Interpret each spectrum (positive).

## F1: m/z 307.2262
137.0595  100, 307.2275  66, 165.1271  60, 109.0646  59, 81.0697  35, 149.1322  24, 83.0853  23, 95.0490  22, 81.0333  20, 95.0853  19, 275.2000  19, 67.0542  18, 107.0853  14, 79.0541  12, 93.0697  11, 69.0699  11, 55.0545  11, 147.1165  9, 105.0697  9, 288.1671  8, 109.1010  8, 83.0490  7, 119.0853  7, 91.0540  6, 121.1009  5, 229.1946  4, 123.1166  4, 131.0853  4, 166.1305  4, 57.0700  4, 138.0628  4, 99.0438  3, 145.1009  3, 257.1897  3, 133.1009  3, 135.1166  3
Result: Ion formula C19H31O3+; adduct and structure open. Elutes at 6.6 min.
Peak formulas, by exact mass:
  m/z 55.0545 C4H7+
  m/z 67.0542 C5H7+
  m/z 69.0699 C5H9+
  m/z 79.0541 C6H7+
  m/z 81.0333 C5H5O+
  m/z 81.0697 C6H9+
  m/z 83.0490 C5H7O+
  m/z 83.0853 C6H11+
  m/z 91.0540 C7H7+
  m/z 93.0697 C7H9+
  m/z 95.0490 C6H7O+
  m/z 95.0853 C7H11+
  m/z 105.0697 C8H9+
  m/z 107.0853 C8H11+
  m/z 109.0646 C7H9O+ (C12H22O2 lost)
  m/z 109.1010 C8H13+ (C11H18O3 lost)
  m/z 119.0853 C9H11+ (C10H20O3 lost)
  m/z 121.1009 C9H13+ (C10H18O3 lost)
  m/z 123.1166 C9H15+ (C10H16O3 lost)
  m/z 137.0595 C8H9O2+ (C11H22O lost)
  m/z 147.1165 C11H15+ (C8H16O3 lost)
  m/z 149.1322 C11H17+ (C8H14O3 lost)
  m/z 165.1271 C11H17O+ (C8H14O2 lost)
  m/z 229.1946 C17H25+ (C2H6O3 lost)
  m/z 275.2000 C18H27O2+ (CH4O lost)
  m/z 307.2275 precursor

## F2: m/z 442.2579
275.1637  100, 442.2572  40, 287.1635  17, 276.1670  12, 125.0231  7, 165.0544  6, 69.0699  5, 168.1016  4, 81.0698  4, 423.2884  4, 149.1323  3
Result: Ion formula probably C26H36NO5+. Elutes at 6.7 min.
Peak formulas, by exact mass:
  m/z 69.0699 C5H9+
  m/z 81.0698 C6H9+
  m/z 125.0231 C6H5O3+
  m/z 165.0544 C9H9O3+
  m/z 168.1016 C9H14NO2+
  m/z 275.1637 C17H23O3+ (C9H13NO2 lost)
  m/z 287.1635 C18H23O3+ (C8H13NO2 lost)
  m/z 442.2572 precursor

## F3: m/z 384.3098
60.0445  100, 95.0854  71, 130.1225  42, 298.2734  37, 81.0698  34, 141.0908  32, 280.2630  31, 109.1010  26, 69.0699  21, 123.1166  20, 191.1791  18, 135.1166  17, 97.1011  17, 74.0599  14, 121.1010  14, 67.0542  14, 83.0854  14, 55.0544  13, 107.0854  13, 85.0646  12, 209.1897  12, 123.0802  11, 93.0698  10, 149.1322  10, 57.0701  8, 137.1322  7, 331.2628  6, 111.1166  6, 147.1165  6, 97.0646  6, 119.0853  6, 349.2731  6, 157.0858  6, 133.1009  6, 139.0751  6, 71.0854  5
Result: Ion formula C22H42NO4+; adduct and structure open. Elutes at 6.8 min.
Peak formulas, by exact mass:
  m/z 55.0544 C4H7+
  m/z 57.0701 C4H9+
  m/z 67.0542 C5H7+
  m/z 69.0699 C5H9+
  m/z 71.0854 C5H11+
  m/z 81.0698 C6H9+
  m/z 83.0854 C6H11+
  m/z 85.0646 C5H9O+
  m/z 93.0698 C7H9+
  m/z 95.0854 C7H11+
  m/z 97.0646 C6H9O+
  m/z 97.1011 C7H13+
  m/z 107.0854 C8H11+
  m/z 109.1010 C8H13+
  m/z 111.1166 C8H15+
  m/z 119.0853 C9H11+
  m/z 121.1010 C9H13+
  m/z 123.0802 C8H11O+
  m/z 123.1166 C9H15+
  m/z 133.1009 C10H13+
  m/z 135.1166 C10H15+
  m/z 137.1322 C10H17+
  m/z 139.0751 C8H11O2+
  m/z 141.0908 C8H13O2+
  m/z 147.1165 C11H15+
  m/z 149.1322 C11H17+
  m/z 157.0858 C8H13O3+
  m/z 191.1791 C14H23+ (C8H19NO4 lost)
  m/z 209.1897 C14H25O+ (C8H17NO3 lost)
  m/z 280.2630 C18H34NO+ (C4H8O3 lost)
  m/z 298.2734 C18H36NO2+ (C4H6O2 lost)
  m/z 331.2628 C22H35O2+ (2 H2O + NH3 lost)
  m/z 349.2731 C22H37O3+ (H2O + NH3 lost)

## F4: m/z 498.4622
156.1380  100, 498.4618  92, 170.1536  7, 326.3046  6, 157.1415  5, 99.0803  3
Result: Ion C29H60N3O3+, likely [M+H]+ of C29H59N3O3; structure open. Elutes at 6.8 min.
Peak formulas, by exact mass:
  m/z 156.1380 C9H18NO+
  m/z 170.1536 C10H20NO+
  m/z 326.3046 C20H40NO2+ (C9H20N2O lost)
  m/z 498.4618 precursor

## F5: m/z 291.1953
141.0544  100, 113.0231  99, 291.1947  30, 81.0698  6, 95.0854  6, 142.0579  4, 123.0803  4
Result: Ion formula C18H27O3+; adduct and structure open. Elutes at 6.8 min.
Peak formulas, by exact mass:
  m/z 81.0698 C6H9+
  m/z 95.0854 C7H11+ (C11H16O3 lost)
  m/z 113.0231 C5H5O3+ (C13H22 lost)
  m/z 141.0544 C7H9O3+ (C11H18 lost)
  m/z 291.1947 precursor

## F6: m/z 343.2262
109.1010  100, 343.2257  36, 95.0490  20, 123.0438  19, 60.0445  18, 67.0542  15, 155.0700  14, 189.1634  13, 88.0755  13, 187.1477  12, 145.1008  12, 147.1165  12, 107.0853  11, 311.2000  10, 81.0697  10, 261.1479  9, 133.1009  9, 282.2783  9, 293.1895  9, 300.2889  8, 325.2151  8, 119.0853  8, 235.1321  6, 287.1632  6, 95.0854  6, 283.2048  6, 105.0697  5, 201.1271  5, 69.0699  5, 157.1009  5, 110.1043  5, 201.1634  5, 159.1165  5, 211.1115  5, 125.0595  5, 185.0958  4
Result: Ion formula C22H31O3+; adduct and structure open. Elutes at 6.6 min.
Peak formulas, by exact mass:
  m/z 67.0542 C5H7+
  m/z 69.0699 C5H9+
  m/z 81.0697 C6H9+
  m/z 95.0490 C6H7O+
  m/z 95.0854 C7H11+
  m/z 105.0697 C8H9+
  m/z 107.0853 C8H11+
  m/z 109.1010 C8H13+
  m/z 119.0853 C9H11+
  m/z 123.0438 C7H7O2+
  m/z 125.0595 C7H9O2+
  m/z 133.1009 C10H13+
  m/z 145.1008 C11H13+ (C11H18O3 lost)
  m/z 147.1165 C11H15+ (C11H16O3 lost)
  m/z 155.0700 C8H11O3+ (C14H20 lost)
  m/z 157.1009 C12H13+ (C10H18O3 lost)
  m/z 159.1165 C12H15+ (C10H16O3 lost)
  m/z 185.0958 C13H13O+ (C9H18O2 lost)
  m/z 187.1477 C14H19+ (C8H12O3 lost)
  m/z 189.1634 C14H21+ (C8H10O3 lost)
  m/z 201.1271 C14H17O+ (C8H14O2 lost)
  m/z 201.1634 C15H21+ (C7H10O3 lost)
  m/z 211.1115 C15H15O+ (C7H16O2 lost)
  m/z 235.1321 C14H19O3+ (C8H12 lost)
  m/z 261.1479 C16H21O3+ (C6H10 lost)
  m/z 283.2048 C20H27O+ (C2H4O2 lost)
  m/z 287.1632 C18H23O3+ (C4H8 lost)
  m/z 293.1895 C21H25O+ (CH6O2 lost)
  m/z 311.2000 C21H27O2+ (CH4O lost)
  m/z 325.2151 C22H29O2+ (H2O lost)
  m/z 343.2257 precursor

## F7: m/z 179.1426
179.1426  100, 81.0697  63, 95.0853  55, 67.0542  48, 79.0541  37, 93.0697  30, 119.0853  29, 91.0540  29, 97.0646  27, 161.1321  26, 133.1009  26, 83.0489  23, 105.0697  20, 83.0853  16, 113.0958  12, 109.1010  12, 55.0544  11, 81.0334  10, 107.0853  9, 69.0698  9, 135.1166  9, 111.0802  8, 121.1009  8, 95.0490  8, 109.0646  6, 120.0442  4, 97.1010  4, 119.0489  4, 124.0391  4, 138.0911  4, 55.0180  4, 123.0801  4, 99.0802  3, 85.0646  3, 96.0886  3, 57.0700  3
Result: Ion formula C12H19O+; adduct and structure open. Elutes at 6.7 min.
Peak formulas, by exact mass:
  m/z 55.0180 C3H3O+ (C9H16 lost)
  m/z 55.0544 C4H7+ (C8H12O lost)
  m/z 57.0700 C4H9+ (C8H10O lost)
  m/z 67.0542 C5H7+ (C7H12O lost)
  m/z 69.0698 C5H9+ (C7H10O lost)
  m/z 79.0541 C6H7+ (C6H12O lost)
  m/z 81.0334 C5H5O+ (C7H14 lost)
  m/z 81.0697 C6H9+ (C6H10O lost)
  m/z 83.0489 C5H7O+ (C7H12 lost)
  m/z 83.0853 C6H11+ (C6H8O lost)
  m/z 85.0646 C5H9O+ (C7H10 lost)
  m/z 91.0540 C7H7+ (C5H12O lost)
  m/z 93.0697 C7H9+ (C5H10O lost)
  m/z 95.0490 C6H7O+ (C6H12 lost)
  m/z 95.0853 C7H11+ (C5H8O lost)
  m/z 97.0646 C6H9O+ (C6H10 lost)
  m/z 97.1010 C7H13+ (C5H6O lost)
  m/z 99.0802 C6H11O+ (C6H8 lost)
  m/z 105.0697 C8H9+ (C4H10O lost)
  m/z 107.0853 C8H11+ (C4H8O lost)
  m/z 109.0646 C7H9O+ (C5H10 lost)
  m/z 109.1010 C8H13+ (C4H6O lost)
  m/z 111.0802 C7H11O+ (C5H8 lost)
  m/z 113.0958 C7H13O+ (C5H6 lost)
  m/z 119.0853 C9H11+ (C3H8O lost)
  m/z 121.1009 C9H13+ (C3H6O lost)
  m/z 123.0801 C8H11O+ (C4H8 lost)
  m/z 133.1009 C10H13+ (C2H6O lost)
  m/z 135.1166 C10H15+ (C2H4O lost)
  m/z 161.1321 C12H17+ (H2O lost)
  m/z 179.1426 precursor

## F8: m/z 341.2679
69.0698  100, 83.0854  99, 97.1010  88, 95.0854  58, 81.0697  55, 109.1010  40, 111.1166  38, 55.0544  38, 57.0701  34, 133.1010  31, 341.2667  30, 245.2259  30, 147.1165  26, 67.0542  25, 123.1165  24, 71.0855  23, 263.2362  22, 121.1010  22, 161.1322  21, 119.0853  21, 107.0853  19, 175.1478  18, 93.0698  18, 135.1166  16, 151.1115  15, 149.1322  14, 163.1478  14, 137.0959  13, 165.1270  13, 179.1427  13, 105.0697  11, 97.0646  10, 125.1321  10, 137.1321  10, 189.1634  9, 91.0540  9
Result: Ion formula C20H37O4+; adduct and structure open. Elutes at 6.7 min.
Peak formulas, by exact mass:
  m/z 55.0544 C4H7+
  m/z 57.0701 C4H9+
  m/z 67.0542 C5H7+
  m/z 69.0698 C5H9+
  m/z 71.0855 C5H11+
  m/z 81.0697 C6H9+
  m/z 83.0854 C6H11+
  m/z 91.0540 C7H7+
  m/z 93.0698 C7H9+
  m/z 95.0854 C7H11+
  m/z 97.0646 C6H9O+
  m/z 97.1010 C7H13+
  m/z 105.0697 C8H9+
  m/z 107.0853 C8H11+
  m/z 109.1010 C8H13+
  m/z 111.1166 C8H15+
  m/z 119.0853 C9H11+
  m/z 121.1010 C9H13+
  m/z 123.1165 C9H15+
  m/z 125.1321 C9H17+
  m/z 133.1010 C10H13+
  m/z 135.1166 C10H15+
  m/z 137.0959 C9H13O+
  m/z 137.1321 C10H17+
  m/z 147.1165 C11H15+ (C9H22O4 lost)
  m/z 149.1322 C11H17+ (C9H20O4 lost)
  m/z 151.1115 C10H15O+ (C10H22O3 lost)
  m/z 161.1322 C12H17+ (C8H20O4 lost)
  m/z 163.1478 C12H19+ (C8H18O4 lost)
  m/z 165.1270 C11H17O+ (C9H20O3 lost)
  m/z 175.1478 C13H19+ (C7H18O4 lost)
  m/z 179.1427 C12H19O+ (C8H18O3 lost)
  m/z 245.2259 C18H29+ (C2H8O4 lost)
  m/z 263.2362 C18H31O+ (C2H6O3 lost)
  m/z 341.2667 precursor

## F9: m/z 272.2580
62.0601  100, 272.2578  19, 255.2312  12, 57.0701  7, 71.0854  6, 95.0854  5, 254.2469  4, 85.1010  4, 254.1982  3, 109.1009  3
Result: N-acylethanolamine; NAE 14:0; C16H33NO2; [M+H]+. Branching and the place of the chain on the backbone are not determined. Elutes at 6.7 min.
Peak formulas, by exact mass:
  m/z 57.0701 C4H9+
  m/z 62.0601 C2H8NO+
  m/z 71.0854 C5H11+
  m/z 95.0854 C7H11+ (C9H23NO2 lost)
  m/z 255.2312 C16H31O2+ (NH3 lost)
  m/z 272.2578 precursor

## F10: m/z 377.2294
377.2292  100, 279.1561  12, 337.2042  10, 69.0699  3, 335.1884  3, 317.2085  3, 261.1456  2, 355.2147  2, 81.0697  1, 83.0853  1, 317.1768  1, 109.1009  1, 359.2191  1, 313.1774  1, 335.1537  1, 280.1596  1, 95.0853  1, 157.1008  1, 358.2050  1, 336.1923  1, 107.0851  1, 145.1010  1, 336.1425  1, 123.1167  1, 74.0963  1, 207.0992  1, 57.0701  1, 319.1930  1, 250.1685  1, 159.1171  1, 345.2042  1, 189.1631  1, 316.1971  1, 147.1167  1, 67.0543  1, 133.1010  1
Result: Ion C20H34NaO5+, likely [M+Na]+ of C20H34O5; structure open. Elutes at 6.6 min.
Peak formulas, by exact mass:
  m/z 57.0701 C4H9+
  m/z 67.0543 C5H7+
  m/z 69.0699 C5H9+
  m/z 81.0697 C6H9+
  m/z 83.0853 C6H11+
  m/z 95.0853 C7H11+
  m/z 107.0851 C8H11+
  m/z 109.1009 C8H13+
  m/z 123.1167 C9H15+
  m/z 133.1010 C10H13+
  m/z 145.1010 C11H13+
  m/z 147.1167 C11H15+
  m/z 157.1008 C12H13+
  m/z 159.1171 C12H15+
  m/z 189.1631 C14H21+ (C6H13NaO5 lost)
  m/z 207.0992 C10H16NaO3+ (C10H18O2 lost)
  m/z 261.1456 C14H22NaO3+ (C6H12O2 lost)
  m/z 279.1561 C14H24NaO4+ (C6H10O lost)
  m/z 317.2085 C18H30NaO3+ (C2H4O2 lost)
  m/z 345.2042 C19H30NaO4+ (CH4O lost)
  m/z 359.2191 C20H32NaO4+ (H2O lost)
  m/z 377.2292 precursor
Ranked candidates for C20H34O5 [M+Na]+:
  CCC1OC(=O)C(C)=CC(C)C(O)C(C)CCC(=O)C(C)C(O)C1C: 0.07
  CCC1OC(=O)C(C)C(O)C(C)C(O)C(C)CCC(=O)C(C)=CC1C: 0.06
  not listed: 0.87

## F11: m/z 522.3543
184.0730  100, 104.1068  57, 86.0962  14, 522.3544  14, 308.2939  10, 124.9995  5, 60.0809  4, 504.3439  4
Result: lysophosphatidylcholine; LPC 18:1; C26H52NO7P; [M+H]+. Double-bond position and branching are not determined. Elutes at 6.7 min.
Peak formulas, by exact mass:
  m/z 60.0809 C3H10N+
  m/z 86.0962 C5H12N+
  m/z 104.1068 C5H14NO+
  m/z 124.9995 C2H6O4P+
  m/z 184.0730 C5H15NO4P+
  m/z 308.2939 C20H38NO+
  m/z 504.3439 C26H51NO6P+ (H2O lost)
  m/z 522.3544 precursor

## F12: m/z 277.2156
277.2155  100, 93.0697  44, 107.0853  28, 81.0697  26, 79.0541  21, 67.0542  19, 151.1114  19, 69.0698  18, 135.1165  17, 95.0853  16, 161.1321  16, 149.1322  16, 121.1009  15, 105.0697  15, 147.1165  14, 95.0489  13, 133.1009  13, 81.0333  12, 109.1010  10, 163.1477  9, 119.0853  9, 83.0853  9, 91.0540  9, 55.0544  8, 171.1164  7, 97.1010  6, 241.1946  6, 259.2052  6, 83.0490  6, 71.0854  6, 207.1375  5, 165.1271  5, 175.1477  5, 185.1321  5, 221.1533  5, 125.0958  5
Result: Ion formula C18H29O2+; adduct and structure open. Elutes at 6.8 min.
Peak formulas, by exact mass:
  m/z 55.0544 C4H7+
  m/z 67.0542 C5H7+
  m/z 69.0698 C5H9+
  m/z 71.0854 C5H11+
  m/z 79.0541 C6H7+ (C12H22O2 lost)
  m/z 81.0333 C5H5O+ (C13H24O lost)
  m/z 81.0697 C6H9+ (C12H20O2 lost)
  m/z 83.0490 C5H7O+ (C13H22O lost)
  m/z 83.0853 C6H11+ (C12H18O2 lost)
  m/z 91.0540 C7H7+ (C11H22O2 lost)
  m/z 93.0697 C7H9+ (C11H20O2 lost)
  m/z 95.0489 C6H7O+ (C12H22O lost)
  m/z 95.0853 C7H11+ (C11H18O2 lost)
  m/z 97.1010 C7H13+ (C11H16O2 lost)
  m/z 105.0697 C8H9+ (C10H20O2 lost)
  m/z 107.0853 C8H11+ (C10H18O2 lost)
  m/z 109.1010 C8H13+ (C10H16O2 lost)
  m/z 119.0853 C9H11+ (C9H18O2 lost)
  m/z 121.1009 C9H13+ (C9H16O2 lost)
  m/z 125.0958 C8H13O+ (C10H16O lost)
  m/z 133.1009 C10H13+ (C8H16O2 lost)
  m/z 135.1165 C10H15+ (C8H14O2 lost)
  m/z 147.1165 C11H15+ (C7H14O2 lost)
  m/z 149.1322 C11H17+ (C7H12O2 lost)
  m/z 151.1114 C10H15O+ (C8H14O lost)
  m/z 161.1321 C12H17+ (C6H12O2 lost)
  m/z 163.1477 C12H19+ (C6H10O2 lost)
  m/z 165.1271 C11H17O+ (C7H12O lost)
  m/z 175.1477 C13H19+ (C5H10O2 lost)
  m/z 207.1375 C13H19O2+ (C5H10 lost)
  m/z 221.1533 C14H21O2+ (C4H8 lost)
  m/z 241.1946 C18H25+ (2 H2O lost)
  m/z 259.2052 C18H27O+ (H2O lost)
  m/z 277.2155 precursor

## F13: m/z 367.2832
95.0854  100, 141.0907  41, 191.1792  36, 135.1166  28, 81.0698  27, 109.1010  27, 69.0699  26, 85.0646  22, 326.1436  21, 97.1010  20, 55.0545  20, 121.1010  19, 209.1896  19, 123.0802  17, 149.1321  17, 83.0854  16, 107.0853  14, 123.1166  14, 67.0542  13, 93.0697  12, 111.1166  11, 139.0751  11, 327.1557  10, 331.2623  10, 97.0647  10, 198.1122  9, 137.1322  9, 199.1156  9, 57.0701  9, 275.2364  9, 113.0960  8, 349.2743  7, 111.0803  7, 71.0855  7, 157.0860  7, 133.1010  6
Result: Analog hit: MG 16:1 | [M+H-H2O]+ | delta +56.0262 | +C3H4O. 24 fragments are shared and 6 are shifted. That gives C22H39O4+. The scaffold is a hypothesis. Elutes at 6.8 min.
Peak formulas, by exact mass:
  m/z 55.0545 C4H7+
  m/z 57.0701 C4H9+
  m/z 67.0542 C5H7+
  m/z 69.0699 C5H9+
  m/z 71.0855 C5H11+
  m/z 81.0698 C6H9+
  m/z 83.0854 C6H11+
  m/z 85.0646 C5H9O+
  m/z 93.0697 C7H9+
  m/z 95.0854 C7H11+
  m/z 97.0647 C6H9O+
  m/z 97.1010 C7H13+
  m/z 107.0853 C8H11+
  m/z 109.1010 C8H13+
  m/z 111.0803 C7H11O+
  m/z 111.1166 C8H15+
  m/z 113.0960 C7H13O+
  m/z 121.1010 C9H13+
  m/z 123.0802 C8H11O+
  m/z 123.1166 C9H15+
  m/z 135.1166 C10H15+
  m/z 137.1322 C10H17+
  m/z 139.0751 C8H11O2+
  m/z 141.0907 C8H13O2+
  m/z 149.1321 C11H17+
  m/z 157.0860 C8H13O3+
  m/z 275.2364 C19H31O+ (C3H8O3 lost)

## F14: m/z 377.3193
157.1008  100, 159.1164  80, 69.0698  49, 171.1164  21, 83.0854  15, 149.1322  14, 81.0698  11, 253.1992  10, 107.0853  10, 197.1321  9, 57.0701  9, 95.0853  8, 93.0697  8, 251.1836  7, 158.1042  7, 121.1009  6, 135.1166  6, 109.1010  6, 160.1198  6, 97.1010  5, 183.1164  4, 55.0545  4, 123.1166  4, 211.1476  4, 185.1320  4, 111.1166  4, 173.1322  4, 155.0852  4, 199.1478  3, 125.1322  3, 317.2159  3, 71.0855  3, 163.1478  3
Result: Ion formula C28H41+; adduct and structure open. Elutes at 6.7 min.
Peak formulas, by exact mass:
  m/z 55.0545 C4H7+
  m/z 57.0701 C4H9+
  m/z 69.0698 C5H9+
  m/z 81.0698 C6H9+
  m/z 83.0854 C6H11+
  m/z 93.0697 C7H9+
  m/z 95.0853 C7H11+
  m/z 97.1010 C7H13+
  m/z 107.0853 C8H11+
  m/z 109.1010 C8H13+
  m/z 121.1009 C9H13+
  m/z 123.1166 C9H15+
  m/z 135.1166 C10H15+
  m/z 149.1322 C11H17+
  m/z 157.1008 C12H13+
  m/z 159.1164 C12H15+
  m/z 171.1164 C13H15+
  m/z 183.1164 C14H15+ (C14H26 lost)
  m/z 185.1320 C14H17+ (C14H24 lost)
  m/z 197.1321 C15H17+ (C13H24 lost)
  m/z 211.1476 C16H19+ (C12H22 lost)
Ranked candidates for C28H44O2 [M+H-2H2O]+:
  CC1=C(C=CC2=CCCC3(C)C2CCC3C(C)C=CC(C)C(C)C)CC(O)CC1O: 0.06
  CC(C)C(C)C=CC(C)C1CCC2C3=C(CCC21C)C1(C)CCC(O)CC1(O)C=C3 (in silico): 0.05
  not listed: 0.89

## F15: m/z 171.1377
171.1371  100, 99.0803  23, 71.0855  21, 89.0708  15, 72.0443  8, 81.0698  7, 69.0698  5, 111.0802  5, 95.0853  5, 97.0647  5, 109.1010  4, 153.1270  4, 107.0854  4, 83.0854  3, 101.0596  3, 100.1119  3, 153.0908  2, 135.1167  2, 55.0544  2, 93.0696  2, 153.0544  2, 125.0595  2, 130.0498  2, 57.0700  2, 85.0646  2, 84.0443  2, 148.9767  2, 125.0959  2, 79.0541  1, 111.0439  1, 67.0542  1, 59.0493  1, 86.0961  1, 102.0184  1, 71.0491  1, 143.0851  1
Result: Ion C10H19O2+, likely [M+H]+ of C10H18O2; structure open. Elutes at 6.7 min.
Peak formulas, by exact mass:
  m/z 55.0544 C4H7+ (C6H12O2 lost)
  m/z 57.0700 C4H9+ (C6H10O2 lost)
  m/z 59.0493 C3H7O+ (C7H12O lost)
  m/z 67.0542 C5H7+ (C5H12O2 lost)
  m/z 69.0698 C5H9+ (C5H10O2 lost)
  m/z 71.0491 C4H7O+ (C6H12O lost)
  m/z 71.0855 C5H11+ (C5H8O2 lost)
  m/z 79.0541 C6H7+ (C4H12O2 lost)
  m/z 81.0698 C6H9+ (C4H10O2 lost)
  m/z 83.0854 C6H11+ (C4H8O2 lost)
  m/z 85.0646 C5H9O+ (C5H10O lost)
  m/z 93.0696 C7H9+ (C3H10O2 lost)
  m/z 95.0853 C7H11+ (C3H8O2 lost)
  m/z 97.0647 C6H9O+ (C4H10O lost)
  m/z 99.0803 C6H11O+ (C4H8O lost)
  m/z 101.0596 C5H9O2+ (C5H10 lost)
  m/z 107.0854 C8H11+ (C2H8O2 lost)
  m/z 109.1010 C8H13+ (C2H6O2 lost)
  m/z 111.0802 C7H11O+ (C3H8O lost)
  m/z 125.0959 C8H13O+ (C2H6O lost)
  m/z 135.1167 C10H15+ (2 H2O lost)
  m/z 153.1270 C10H17O+ (H2O lost)
  m/z 171.1371 precursor
Ranked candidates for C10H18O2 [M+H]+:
  3-methylnonane-2,4-dione, CCCCCC(=O)C(C)C(C)=O: 0.12
  not listed: 0.88

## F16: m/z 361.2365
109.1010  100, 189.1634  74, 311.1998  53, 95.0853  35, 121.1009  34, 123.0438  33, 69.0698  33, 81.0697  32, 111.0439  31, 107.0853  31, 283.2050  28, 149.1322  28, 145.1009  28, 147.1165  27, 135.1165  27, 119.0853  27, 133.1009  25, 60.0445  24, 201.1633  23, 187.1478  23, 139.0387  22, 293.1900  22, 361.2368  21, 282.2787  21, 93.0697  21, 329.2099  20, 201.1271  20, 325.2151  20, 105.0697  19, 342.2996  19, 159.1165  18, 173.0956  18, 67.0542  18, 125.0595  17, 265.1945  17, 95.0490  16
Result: Ion formula C22H33O4+; adduct and structure open. Elutes at 6.6 min.
Peak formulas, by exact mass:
  m/z 67.0542 C5H7+
  m/z 69.0698 C5H9+
  m/z 81.0697 C6H9+
  m/z 93.0697 C7H9+
  m/z 95.0490 C6H7O+
  m/z 95.0853 C7H11+
  m/z 105.0697 C8H9+
  m/z 107.0853 C8H11+
  m/z 109.1010 C8H13+
  m/z 111.0439 C6H7O2+
  m/z 119.0853 C9H11+
  m/z 121.1009 C9H13+
  m/z 123.0438 C7H7O2+
  m/z 125.0595 C7H9O2+
  m/z 133.1009 C10H13+
  m/z 135.1165 C10H15+
  m/z 139.0387 C7H7O3+
  m/z 145.1009 C11H13+
  m/z 147.1165 C11H15+
  m/z 149.1322 C11H17+
  m/z 159.1165 C12H15+
  m/z 173.0956 C12H13O+ (C10H20O3 lost)
  m/z 187.1478 C14H19+ (C8H14O4 lost)
  m/z 189.1634 C14H21+ (C8H12O4 lost)
  m/z 201.1271 C14H17O+ (C8H16O3 lost)
  m/z 201.1633 C15H21+ (C7H12O4 lost)
  m/z 265.1945 C20H25+ (C2H8O4 lost)
  m/z 283.2050 C20H27O+ (C2H6O3 lost)
  m/z 293.1900 C21H25O+ (CH8O3 lost)
  m/z 311.1998 C21H27O2+ (CH6O2 lost)
  m/z 325.2151 C22H29O2+ (2 H2O lost)
  m/z 329.2099 C21H29O3+ (CH4O lost)
  m/z 361.2368 precursor

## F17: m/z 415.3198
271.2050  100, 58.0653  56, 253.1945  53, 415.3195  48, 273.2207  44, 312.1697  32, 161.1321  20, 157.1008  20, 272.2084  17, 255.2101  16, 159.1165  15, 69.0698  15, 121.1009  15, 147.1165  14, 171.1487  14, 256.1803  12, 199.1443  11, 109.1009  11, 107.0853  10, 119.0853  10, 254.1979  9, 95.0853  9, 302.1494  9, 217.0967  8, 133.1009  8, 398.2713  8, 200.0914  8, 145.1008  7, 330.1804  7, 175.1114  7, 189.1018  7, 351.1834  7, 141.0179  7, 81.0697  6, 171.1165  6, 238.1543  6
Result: Ion C27H43O3+, likely [M+H]+ of C27H42O3; structure open. Class: Prenol lipids. Elutes at 6.8 min.
Peak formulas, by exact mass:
  m/z 69.0698 C5H9+
  m/z 81.0697 C6H9+
  m/z 95.0853 C7H11+
  m/z 107.0853 C8H11+
  m/z 109.1009 C8H13+
  m/z 119.0853 C9H11+
  m/z 121.1009 C9H13+
  m/z 133.1009 C10H13+
  m/z 145.1008 C11H13+
  m/z 147.1165 C11H15+
  m/z 157.1008 C12H13+
  m/z 159.1165 C12H15+
  m/z 161.1321 C12H17+
  m/z 171.1165 C13H15+
  m/z 175.1114 C12H15O+
  m/z 253.1945 C19H25+ (C8H18O3 lost)
  m/z 255.2101 C19H27+ (C8H16O3 lost)
  m/z 271.2050 C19H27O+ (C8H16O2 lost)
  m/z 273.2207 C19H29O+ (C8H14O2 lost)
  m/z 415.3195 precursor
Ranked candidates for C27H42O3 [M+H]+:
  diosgenin, CC1CCC2(OC1)OC1CC3C4CC=C5CC(O)CCC5(C)C4CCC3(C)C1C2C: 0.33
  CC1CCC2(OC1)OC1CC3C4CC(O)C5CC=CCC5(C)C4CCC3(C)C1C2C: 0.07
  CC1CCC2(OC1)OC1CC3C4CC=C5CC(O)CCC5(C)C4CCC3C1(C)C2C: 0.05
  CC1CCC2(OC1)OC1CC3C4CC5OC56CCCCC6(C)C4CCC3(C)C1C2C: 0.03
  not listed: 0.52

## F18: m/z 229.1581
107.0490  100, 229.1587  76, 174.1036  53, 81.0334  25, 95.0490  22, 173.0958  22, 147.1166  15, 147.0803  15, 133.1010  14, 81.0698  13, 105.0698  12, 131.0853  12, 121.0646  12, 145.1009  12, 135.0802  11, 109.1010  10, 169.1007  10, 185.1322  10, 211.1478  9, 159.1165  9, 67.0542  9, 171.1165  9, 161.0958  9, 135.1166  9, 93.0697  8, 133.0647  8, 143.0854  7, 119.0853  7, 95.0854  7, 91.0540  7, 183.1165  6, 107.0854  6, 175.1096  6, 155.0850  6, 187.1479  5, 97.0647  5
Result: Ion formula C16H21O+; adduct and structure open. Elutes at 6.6 min.
Peak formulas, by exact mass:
  m/z 67.0542 C5H7+ (C11H14O lost)
  m/z 81.0334 C5H5O+ (C11H16 lost)
  m/z 81.0698 C6H9+ (C10H12O lost)
  m/z 91.0540 C7H7+ (C9H14O lost)
  m/z 93.0697 C7H9+ (C9H12O lost)
  m/z 95.0490 C6H7O+ (C10H14 lost)
  m/z 95.0854 C7H11+ (C9H10O lost)
  m/z 97.0647 C6H9O+ (C10H12 lost)
  m/z 105.0698 C8H9+ (C8H12O lost)
  m/z 107.0490 C7H7O+ (C9H14 lost)
  m/z 107.0854 C8H11+ (C8H10O lost)
  m/z 109.1010 C8H13+ (C8H8O lost)
  m/z 119.0853 C9H11+ (C7H10O lost)
  m/z 121.0646 C8H9O+ (C8H12 lost)
  m/z 131.0853 C10H11+ (C6H10O lost)
  m/z 133.0647 C9H9O+ (C7H12 lost)
  m/z 133.1010 C10H13+ (C6H8O lost)
  m/z 135.0802 C9H11O+ (C7H10 lost)
  m/z 135.1166 C10H15+ (C6H6O lost)
  m/z 143.0854 C11H11+ (C5H10O lost)
  m/z 145.1009 C11H13+ (C5H8O lost)
  m/z 147.0803 C10H11O+ (C6H10 lost)
  m/z 147.1166 C11H15+ (C5H6O lost)
  m/z 155.0850 C12H11+ (C4H10O lost)
  m/z 159.1165 C12H15+ (C4H6O lost)
  m/z 161.0958 C11H13O+ (C5H8 lost)
  m/z 169.1007 C13H13+ (C3H8O lost)
  m/z 171.1165 C13H15+ (C3H6O lost)
  m/z 173.0958 C12H13O+ (C4H8 lost)
  m/z 174.1036 C12H14O+•
  m/z 183.1165 C14H15+ (C2H6O lost)
  m/z 185.1322 C14H17+ (C2H4O lost)
  m/z 187.1479 C14H19+ (C2H2O lost)
  m/z 211.1478 C16H19+ (H2O lost)
  m/z 229.1587 precursor

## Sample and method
Organism or sample type: Alternaria
Instrument: Q Exactive
Study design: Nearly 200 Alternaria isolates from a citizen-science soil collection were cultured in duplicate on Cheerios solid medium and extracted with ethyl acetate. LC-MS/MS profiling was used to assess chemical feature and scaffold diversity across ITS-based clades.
Extract: ethyl acetate
Method: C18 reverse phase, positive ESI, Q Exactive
Time: 3 weeks
Material: fungal culture extract
Project: Chemical and Genetic Fungal Diversity
Tags: LCMS, ALTERNARIA
